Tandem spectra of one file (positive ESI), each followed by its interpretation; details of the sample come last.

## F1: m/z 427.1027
BIG PEAKS, 20-100% | 123.0442 [C7H7O2+]	139.0390 [C7H7O3+]	287.0552 [C15H11O6+ (loss of C7H8O3)]
MID-SIZE PEAKS, 5-20% | 163.0392 [C9H7O3+]	191.0338 [C10H7O4+]	203.0344 [C11H7O4+]	245.0447 [C13H9O5+ (loss of C9H10O4)]	247.0602 [C13H11O5+ (loss of C9H8O4)]	257.0460	275.0553 [C14H11O6+ (loss of C8H8O3)]
Interpretation: The ion is C22H19O9+. Estimated probability 1.00. It comes off at 52 s.

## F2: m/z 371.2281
BIG PEAKS, 20-100% | 89.0598 [C4H9O2+]	133.0860 [C6H13O3+]
MID-SIZE PEAKS, 5-20% | 177.1124 [C8H17O4+ (loss of C8H18O5)]
SMALL PEAKS, 0-5% | 73.0653	87.0442	107.0704	131.0704	239.1489	283.1755	371.2326
Interpretation: The ion is C16H35O9+. Likely class: Organooxygen compounds. Estimated probability 0.99. It comes off at 52 s.

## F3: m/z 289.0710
BIG PEAKS, 20-100% | 111.0442 [C6H7O2+ (loss of C9H6O4)]	123.0442 [C7H7O2+ (loss of C8H6O4)]	127.0392 [C6H7O3+ (loss of C9H6O3)]	135.0441 [C8H7O2+ (loss of C7H6O4)]	139.0391 [C7H7O3+ (loss of C8H6O3)]	151.0392 [C8H7O3+ (loss of C7H6O3)]
MID-SIZE PEAKS, 5-20% | 149.0237 [C8H5O3+ (loss of C7H8O3)]	163.0393 [C9H7O3+ (loss of C6H6O3)]	231.0660 [C13H11O4+ (loss of C2H2O2)]	259.0606 [C14H11O5+ (loss of CH2O)]
Interpretation: C15H13O6+; most likely C15H12O6 as [M+H]+. No structure assigned. Estimated probability 0.96. It comes off at 53 s.
Possible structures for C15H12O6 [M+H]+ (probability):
  2-(3,4-dihydroxyphenyl)-2H-chromene-3,5,7-triol, OC1=Cc2c(O)cc(O)cc2OC1c1ccc(O)c(O)c1, p=0.12
  Oc1ccc2c(c1)OC1c3c(O)cc(O)cc3OC2C1O, p=0.06
  2-(2,6-dihydroxyphenyl)-5,7-dihydroxy-4H-chromen-3-one, O=C1Cc2c(O)cc(O)cc2OC1c1c(O)cccc1O, p=0.05
  not listed, p=0.77

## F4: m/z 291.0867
BIG PEAKS, 20-100% | 123.0441 [C7H7O2+ (loss of C8H8O4)]	139.0391 [C7H7O3+ (loss of C8H8O3)]	147.0441 [C9H7O2+ (loss of C6H8O4)]
MID-SIZE PEAKS, 5-20% | 161.0600 [C10H9O2+ (loss of C5H6O4)]	165.0547 [C9H9O3+ (loss of C6H6O3)]	207.0654 [C11H11O4+ (loss of C4H4O2)]
SMALL PEAKS, 0-5% | 95.0493 [C6H7O+ (loss of C9H8O5)]	119.0492 [C8H7O+ (loss of C7H8O5)]	179.0704 [C10H11O3+ (loss of C5H4O3)]	291.0866 [precursor]
Interpretation: [M+H]+, C15H14O6, c1c(O)cc(O)c2c1OC(c1ccc(O)c(O)c1)C(O)C2, epicatechin [level 2] The isomer 3`,4,4`,5,7-Pentahydroxyflavan (Oc1cc(O)c2c(c1)OC(c1ccc(O)c(O)c1)CC2O) fits about as well. Belongs to Flavonoids. It comes off at 53 s.

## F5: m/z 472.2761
BIG PEAKS, 20-100% | 87.0442 [C4H7O2+]	89.0599 [C4H9O2+]	99.0442 [C5H7O2+]	111.0441 [C6H7O2+]	133.0861 [C6H13O3+]	155.0707 [C8H11O3+]	455.2486 [C20H39O11+ (loss of NH3)]
MID-SIZE PEAKS, 5-20% | 83.0494 [C5H7O+]	125.0598 [C7H9O2+]	305.1605
Interpretation: C20H42NO11+; most likely C20H38O11 as [M+NH4]+. No structure assigned. Estimated probability 0.96. It comes off at 55 s.
Possible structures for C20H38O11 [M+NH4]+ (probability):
  OCCOCCOCCOCCOC1COC2C(OCCOCCOCCO)COC12 (in silico), p=0.12
  OCCOCCOCCOCCOC=COC=COCCOCCOCCOCCO (in silico), p=0.03
  not listed, p=0.85

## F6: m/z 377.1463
BIG PEAKS, 20-100% | 172.0871 [C10H10N3+]	243.0878 [C12H11N4O2+ (loss of C5H10O4)]	377.1454 [precursor]
MID-SIZE PEAKS, 5-20% | 99.0442 [C5H7O2+]	216.0770 [C11H10N3O2+ (loss of C6H11NO4)]	359.1352 [C17H19N4O5+ (loss of H2O)]
SMALL PEAKS, 0-5% | 71.0495 [C4H7O+]	81.0338 [C5H5O+]	200.0818 [C11H10N3O+ (loss of C6H11NO5)]	244.0719 [C12H10N3O3+ (loss of C5H11NO3)]
Interpretation: Neutral formula C17H20N4O6 ([M+H]+); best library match Riboflavin, SMILES Cc1cc2nc3c(=O)[nH]c(=O)nc-3n(CC(O)C(O)C(O)CO)c2cc1C. Belongs to Pteridines and derivatives. It comes off at 55 s.

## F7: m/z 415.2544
BIG PEAKS, 20-100% | 89.0598 [C4H9O2+]	133.0860 [C6H13O3+]
MID-SIZE PEAKS, 5-20% | 70.0654	87.0444 [C4H7O2+]	177.1123 [C8H17O4+]
SMALL PEAKS, 0-5% | 86.0966	107.0704 [C4H11O3+]	112.0871	221.1380 [C10H21O5+ (loss of C8H18O5)]	225.1721
Interpretation: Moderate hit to Nonaethylene glycol, C(COCCOCCOCCOCCO)OCCOCCOCCOCCO; C18H38O10 as [M+H]+. The formula is firmer than the structure. (Organic oxygen compounds / Organooxygen compounds). It comes off at 57 s.

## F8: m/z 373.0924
BIG PEAKS, 20-100% | 153.0184 [C7H5O4+]	223.0604 [C11H11O5+ (loss of C8H6O3)]	267.0652 [C16H11O4+ (loss of C3H6O4)]	287.0554 [C15H11O6+ (loss of C4H6O2)]	295.0606 [C17H11O5+ (loss of C2H6O3)]	313.0708 [C17H13O6+ (loss of C2H4O2)]
MID-SIZE PEAKS, 5-20% | 205.0498 [C11H9O4+ (loss of C8H8O4)]	221.0811 [C12H13O4+ (loss of C7H4O4)]	312.0634 [C17H12O6+•]	331.0816 [C17H15O7+ (loss of C2H2O)]
Interpretation: The ion is C19H17O8+. Another ion of the same compound would help confirm this. Estimated probability 0.95. It comes off at 58 s.

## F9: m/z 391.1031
BIG PEAKS, 20-100% | 153.0183 [C7H5O4+]	223.0602 [C11H11O5+ (loss of C8H8O4)]
MID-SIZE PEAKS, 5-20% | 127.0390 [C6H7O3+]	139.0390 [C7H7O3+]	149.0234 [C8H5O3+]	165.0547 [C9H9O3+]	179.0338 [C9H7O4+]	191.0702 [C11H11O3+]	209.0449 [C10H9O5+ (loss of C9H10O4)]	303.0500 [C15H11O7+ (loss of C4H8O2)]
Interpretation: The ion is C19H19O9+. Estimated probability 0.99. It comes off at 58 s.

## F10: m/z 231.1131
BIG PEAKS, 20-100% | 130.0651 [C9H8N+ indolylmethyl (quinolinium)]	146.0601 [C9H8NO+ (loss of C4H7NO)]	158.0965 [C11H12N+ (loss of C2H3NO2)]	188.0706 [C11H10NO2+ (loss of C2H5N)]	214.0866 [C13H12NO2+ (loss of NH3)]
MID-SIZE PEAKS, 5-20% | 143.0731	144.0808 [C10H10N+ (loss of C3H5NO2)]	154.0651 [C11H8N+ (loss of C2H7NO2)]	168.0809 [C12H10N+ (loss of CH5NO2)]	231.1128 [precursor]
Interpretation: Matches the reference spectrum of Tetrahydroharman-3-carboxylic acid. Formula C13H14N2O2, ion [M+H]+, structure CC1NC(C(=O)O)Cc2c1[nH]c1ccccc21. Belongs to Alkaloids and derivatives / Harmala alkaloids. It comes off at 59 s.

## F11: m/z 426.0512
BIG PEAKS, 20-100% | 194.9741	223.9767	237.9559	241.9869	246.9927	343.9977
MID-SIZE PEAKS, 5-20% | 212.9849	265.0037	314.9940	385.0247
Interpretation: No confident match or formula. It comes off at 61 s.

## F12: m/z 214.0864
BIG PEAKS, 20-100% | 154.0653 [C11H8N+ (loss of C2H4O2)]	168.0808 [C12H10N+ (loss of CH2O2)]
MID-SIZE PEAKS, 5-20% | 167.0732	169.0884	170.0966 [C12H12N+ (loss of CO2)]	172.0756 [C11H10NO+ (loss of C2H2O)]	196.0766 [C13H10NO+ (loss of H2O)]	214.0865 [precursor]
SMALL PEAKS, 0-5% | 130.0655 [C9H8N+ (loss of C4H4O2)]	144.0810
Interpretation: The ion is C13H12NO2+. Estimated probability 1.00. It comes off at 63 s.

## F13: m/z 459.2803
BIG PEAKS, 20-100% | 89.0598 [C4H9O2+]	133.0860 [C6H13O3+]
MID-SIZE PEAKS, 5-20% | 87.0442 [C4H7O2+]	177.1121 [C8H17O4+]
SMALL PEAKS, 0-5% | 70.0655	73.0649	107.0702	131.0708	196.1464	247.0575
Interpretation: [M+H]+ of C20H42O11: decaethylene glycol, OCCOCCOCCOCCOCCOCCOCCOCCOCCOCCO. Likely class: Organooxygen compounds. Estimated probability 0.92. It comes off at 64 s.
Possible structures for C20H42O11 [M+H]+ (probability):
  decaethylene glycol, OCCOCCOCCOCCOCCOCCOCCOCCOCCOCCO, p=0.92
  not listed, p=0.08

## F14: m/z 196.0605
BIG PEAKS, 20-100% | 108.0444 [C6H6NO+ (loss of C3H4O3)]	136.0393 [C7H6NO2+ (loss of C2H4O2)]	178.0499 [C9H8NO3+ (loss of H2O)]	196.0604 [precursor]
MID-SIZE PEAKS, 5-20% | 110.0601 [C6H8NO+ (loss of C3H2O3)]	113.9637	131.9742	152.0706 [C8H10NO2+ (loss of CO2)]	154.0499 [C7H8NO3+ (loss of C2H2O)]
SMALL PEAKS, 0-5% | 80.0497 [C5H6N+ (loss of C4H4O4)]
Interpretation: C9H10NO4+; most likely C9H9NO4 as [M+H]+. No structure assigned. Estimated probability 0.96. It comes off at 64 s.

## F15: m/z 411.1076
BIG PEAKS, 20-100% | 107.0491 [C7H7O+]	119.0492 [C8H7O+]	147.0446 [C9H7O2+]	179.0340 [C9H7O4+]	231.0655 [C13H11O4+ (loss of C9H8O4)]	245.0447 [C13H9O5+ (loss of C9H10O3)]	267.0648 [C16H11O4+ (loss of C6H8O4)]	275.0552 [C14H11O6+ (loss of C8H8O2)]	285.0755 [C16H13O5+ (loss of C6H6O3)]	287.0549 [C15H11O6+ (loss of C7H8O2)]
Interpretation: The ion is C22H19O8+. Estimated probability 0.98. It comes off at 64 s.

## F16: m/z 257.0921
BIG PEAKS, 20-100% | 215.0817 [C12H11N2O2+ (loss of C2H2O)]	243.0766 [C13H11N2O3+ (loss of CH2)]	257.0924 [precursor]
MID-SIZE PEAKS, 5-20% | 121.0648 [C8H9O+ (loss of C6H4N2O2)]	140.0682	197.0709 [C12H9N2O+ (loss of C2H4O2)]	229.0501
SMALL PEAKS, 0-5% | 86.0971	170.0596	203.0331
Interpretation: C14H13N2O3+; most likely C14H12N2O3 as [M+H]+. No structure assigned. Estimated probability 0.98. It comes off at 66 s.
Possible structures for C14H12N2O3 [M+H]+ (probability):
  Harmic Acid Methyl Ester, COC(=O)c1nccc2c1[nH]c1cc(OC)ccc12, p=0.09
  methyl 9-methyl-4-oxo-1H-pyrido[2,3-b]indole-2-carboxylate, COC(=O)c1cc(=O)c2c3ccccc3n(C)c2[nH]1, p=0.06
  COC(=O)c1cc2c([nH]c3ccc(O)cc32)c(C)n1 (in silico), p=0.04
  methyl 6-methoxy-9H-pyrido[3,4-b]indole-1-carboxylate, COC(=O)c1nccc2c1[nH]c1ccc(OC)cc12, p=0.04
  COC(=O)c1ncc(OC)c2c1[nH]c1ccccc12, p=0.03
  not listed, p=0.74

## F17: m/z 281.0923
BIG PEAKS, 20-100% | 222.0790 [C14H10N2O+•]	281.0922 [precursor]
MID-SIZE PEAKS, 5-20% | 235.0867 [C15H11N2O+ (loss of CH2O2)]	263.0816 [C16H11N2O2+ (loss of H2O)]
SMALL PEAKS, 0-5% | 81.0700	86.0966	120.0809	201.0663 [C11H9N2O2+ (loss of C5H4O)]	223.0868 [C14H11N2O+ (loss of C2H2O2)]	251.0818 [C15H11N2O2+ (loss of CH2O)]
Interpretation: C16H13N2O3+; most likely C16H12N2O3 as [M+H]+. No structure assigned. Estimated probability 0.97. It comes off at 67 s.

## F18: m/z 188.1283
BIG PEAKS, 20-100% | 110.0601 [C6H8NO+ (loss of C3H10O2)]	110.0965 [C7H12N+ (loss of C2H6O3)]	138.0914 [C8H12NO+ (loss of CH6O2)]	156.1020 [C8H14NO2+ (loss of CH4O)]	170.1176 [C9H16NO2+ (loss of H2O)]
MID-SIZE PEAKS, 5-20% | 82.0653 [C5H8N+ (loss of C4H10O3)]	95.0855 [C7H11+ (loss of C2H7NO3)]	96.0444 [C5H6NO+ (loss of C4H12O2)]	96.0807 [C6H10N+ (loss of C3H8O3)]	140.1069 [C8H14NO+ (loss of CH4O2)]
Interpretation: C9H18NO3+; most likely C9H17NO3 as [M+H]+. No structure assigned. Estimated probability 0.98. It comes off at 69 s.

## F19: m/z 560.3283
BIG PEAKS, 20-100% | 87.0442 [C4H7O2+]	89.0598 [C4H9O2+]	99.0441 [C5H7O2+]	133.0860 [C6H13O3+]	155.0704 [C8H11O3+]	543.3008 [C24H47O13+ (loss of NH3)]
MID-SIZE PEAKS, 5-20% | 83.0493 [C5H7O+]	111.0441 [C6H7O2+]	173.0811 [C8H13O4+]	177.1124 [C8H17O4+]
Interpretation: C24H50NO13+; most likely C24H46O13 as [M+NH4]+. No structure assigned. Estimated probability 0.98. It comes off at 70 s.

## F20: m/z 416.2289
BIG PEAKS, 20-100% | 81.0701 [C6H9+]	84.0809 [C5H10N+]	99.0441 [C5H7O2+]	123.1168 [C9H15+]	159.0652 [C7H11O4+]	202.1074 [C9H16NO4+]	216.1233 [C10H18NO4+]	416.2280 [precursor]
MID-SIZE PEAKS, 5-20% | 102.0913 [C5H12NO+]	115.0392 [C5H7O3+]
Interpretation: C20H34NO8+; most likely C20H33NO8 as [M+H]+. No structure assigned. Estimated probability 0.93. It comes off at 70 s.

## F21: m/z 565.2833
BIG PEAKS, 20-100% | 107.0492 [C7H7O+]	119.0492 [C8H7O+]	139.0391 [C7H7O3+]	147.0443 [C9H7O2+]	565.2830 [precursor]
MID-SIZE PEAKS, 5-20% | 108.0523	120.0526	123.0441 [C7H7O2+]	148.0474	273.0756 [C15H13O5+]
Interpretation: C24H46NaO13+; most likely C24H46O13 as [M+Na]+. No structure assigned. Another ion of the same compound would help confirm this. Estimated probability 0.91. It comes off at 70 s.

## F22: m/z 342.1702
BIG PEAKS, 20-100% | 237.0923	265.0859 [C17H13O3+ (loss of C3H11NO)]	297.1118 [C18H17O4+ (loss of C2H7N)]	342.1712 [precursor]
MID-SIZE PEAKS, 5-20% | 107.0490 [C7H7O+]	205.0650	231.0653 [C13H11O4+ (loss of C7H13N)]	233.0601
SMALL PEAKS, 0-5% | 139.0393	222.0663
Interpretation: C20H24NO4+; most likely C20H24NO4 as [M]+. No structure assigned. Likely class: Aporphines. Estimated probability 0.92. It comes off at 72 s.
Possible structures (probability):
  Magnoflorine, COc1cc2c3c(c1[O-])-c1c(ccc(OC)c1O)CC3[N+](C)(C)CC2 as [M+H]+, p=0.19
  COc1cc2c(cc1O)CC1c3c(cc(O)c(OC)c3-2)CC[N+]1(C)C as [M]+, p=0.04
  CCN1CCc2cc(OC)c(O)c3c2C1Cc1cc(O)c(OC)cc1-3 as [M+H]+, p=0.04
  CCN1CCc2cc(O)c(OC)c3c2C1Cc1cc(O)c(OC)cc1-3 as [M+H]+, p=0.03
  COc1cc2c(cc1O)-c1c(O)c(OC)cc3c1C(C2)[N+](C)(C)CC3 as [M]+ (in silico), p=0.03
  not listed, p=0.67

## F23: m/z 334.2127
BIG PEAKS, 20-100% | 86.0602 [C4H8NO+]	98.0601 [C5H8NO+]	124.0758 [C7H10NO+]	164.1072 [C10H14NO+ (loss of C8H14N2O2)]	209.1286 [C11H17N2O2+ (loss of C7H11NO)]	249.1603 [C14H21N2O2+ (loss of C4H7NO)]
MID-SIZE PEAKS, 5-20% | 96.0809 [C6H10N+]	334.2130 [precursor]
SMALL PEAKS, 0-5% | 81.0703 [C6H9+]	215.1287
Interpretation: C18H28N3O3+; most likely C18H27N3O3 as [M+H]+. No structure assigned. Estimated probability 0.91. It comes off at 73 s.
Possible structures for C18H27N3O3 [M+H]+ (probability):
  O=C1CCCN1C=CCC(CCN1CCCC1=O)N1CCCC1=O (in silico), p=0.07
  O=C1CCCN1C1CC(N2CCCC2=O)CC(N2CCCC2=O)C1 (in silico), p=0.03
  not listed, p=0.90

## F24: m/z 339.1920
BIG PEAKS, 20-100% | 196.0969 [C10H14NO3+ (loss of C7H13NO2)]	197.0808 [C10H13O4+ (loss of C7H14N2O)]
MID-SIZE PEAKS, 5-20% | 83.0857 [C6H11+]	126.0912 [C7H12NO+]	136.0757 [C8H10NO+]	182.0813 [C9H12NO3+ (loss of C8H15NO2)]
SMALL PEAKS, 0-5% | 164.0712 [C9H10NO2+ (loss of C8H17NO3)]	181.0971	194.1171 [C11H16NO2+ (loss of C6H11NO3)]	315.8856
Interpretation: Best formula C17H26N2O5 as [M+H]+; not identified further. It comes off at 73 s.

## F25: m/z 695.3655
BIG PEAKS, 20-100% | 123.0441 [C7H7O2+]	165.0546 [C9H9O3+]	222.1127 [C12H16NO3+]	695.3642 [precursor]
MID-SIZE PEAKS, 5-20% | 112.1122 [C7H14N+]	221.1298	293.1862 [C16H25N2O3+]
SMALL PEAKS, 0-5% | 100.0756 [C5H10NO+]	505.6657	631.1561
Interpretation: The ion is C37H51N4O9+. Likely class: Phenols. Estimated probability 0.99. It comes off at 74 s.

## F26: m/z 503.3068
BIG PEAKS, 20-100% | 89.0598 [C4H9O2+]	133.0858 [C6H13O3+]
MID-SIZE PEAKS, 5-20% | 87.0440 [C4H7O2+]	107.0701 [C4H11O3+]	177.1118 [C8H17O4+]
SMALL PEAKS, 0-5% | 73.0655	125.8419	131.0704 [C6H11O3+]	173.8561	254.9824
Interpretation: C22H46O12, seen as [M+H]+. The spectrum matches undecaethylene glycol, OCCOCCOCCOCCOCCOCCOCCOCCOCCOCCOCCO (MSI level 2). Belongs to Organic oxygen compounds / Organooxygen compounds. It comes off at 74 s.

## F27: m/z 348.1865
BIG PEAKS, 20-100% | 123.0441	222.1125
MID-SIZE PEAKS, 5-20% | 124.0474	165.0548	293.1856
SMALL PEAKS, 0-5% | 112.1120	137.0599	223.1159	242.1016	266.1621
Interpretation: Unknown. It comes off at 76 s.

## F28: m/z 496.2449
BIG PEAKS, 20-100% | 175.0389 [C10H7O3+]	408.1452 [C23H22NO6+ (loss of C4H12N2)]	496.2447 [precursor]
MID-SIZE PEAKS, 5-20% | 91.0543 [C7H7+]	119.0492 [C8H7O+]	147.0437 [C9H7O2+]	149.0595 [C9H9O2+]	161.0598 [C10H9O2+]	191.0340 [C10H7O4+]	309.0758 [C18H13O5+ (loss of C9H21N3O)]
Interpretation: C27H34N3O6+; most likely C27H33N3O6 as [M+H]+. No structure assigned. Estimated probability 0.92. It comes off at 76 s.
Possible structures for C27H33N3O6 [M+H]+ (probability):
  COc1ccc2cc1Oc1cc(cc(OC)c1O)C=CC(=O)NCCCCNCCCNC(=O)C=C2, p=0.07
  COc1cc2ccc1Oc1cc(cc(OC)c1O)C=CC(=O)NCCCCNCCCNC(=O)C=C2 (in silico), p=0.05
  COc1c2ccc(c1OC)Oc1cc(ccc1O)C=CC(=O)NCCCNCCCCNC(=O)C=C2, p=0.04
  not listed, p=0.84

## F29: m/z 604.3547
BIG PEAKS, 20-100% | 87.0440 [C4H7O2+]	89.0598 [C4H9O2+]	99.0443 [C5H7O2+]	133.0860 [C6H13O3+]	155.0701 [C8H11O3+]
MID-SIZE PEAKS, 5-20% | 83.0494 [C5H7O+]	111.0441 [C6H7O2+]	177.1115 [C8H17O4+]	261.1355 [C15H19NO3+•]	587.3267 [C26H51O14+ (loss of NH3)]
Interpretation: C26H54NO14+; most likely C26H50O14 as [M+NH4]+. No structure assigned. Estimated probability 0.95. It comes off at 77 s.

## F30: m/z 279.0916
BIG PEAKS, 20-100% | 86.0966	120.0808 [C8H10N+ (loss of C4H5N3O2S)]	192.0590 [C9H10N3S+ (loss of C3H5NO2)]	233.0857 [C11H13N4S+ (loss of CH2O2)]	279.0912 [precursor]
MID-SIZE PEAKS, 5-20% | 220.0779
SMALL PEAKS, 0-5% | 114.0913 [C6H12NO+ (loss of C6H3N3OS)]	165.0483 [C8H9N2S+ (loss of C4H6N2O2)]	166.0863 [C9H12NO2+ (loss of C3H3N3S)]	238.0652 [C10H12N3O2S+ (loss of C2H3N)]
Interpretation: C12H15N4O2S+; most likely C12H14N4O2S as [M+H]+. No structure assigned. Estimated probability 0.90. It comes off at 79 s.

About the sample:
The study covers: Homo sapiens, Solanum lycopersicum
Instrument: Q Exactive
Run details: group: mixture percent fecal 1_fecal 2_tomato_serum: 50_50_0_0; material: mixture of extracts; extract: 70/30 methanol/water, SPE; method: C18-polar chromatography, positive mode, Q Exactive
Project: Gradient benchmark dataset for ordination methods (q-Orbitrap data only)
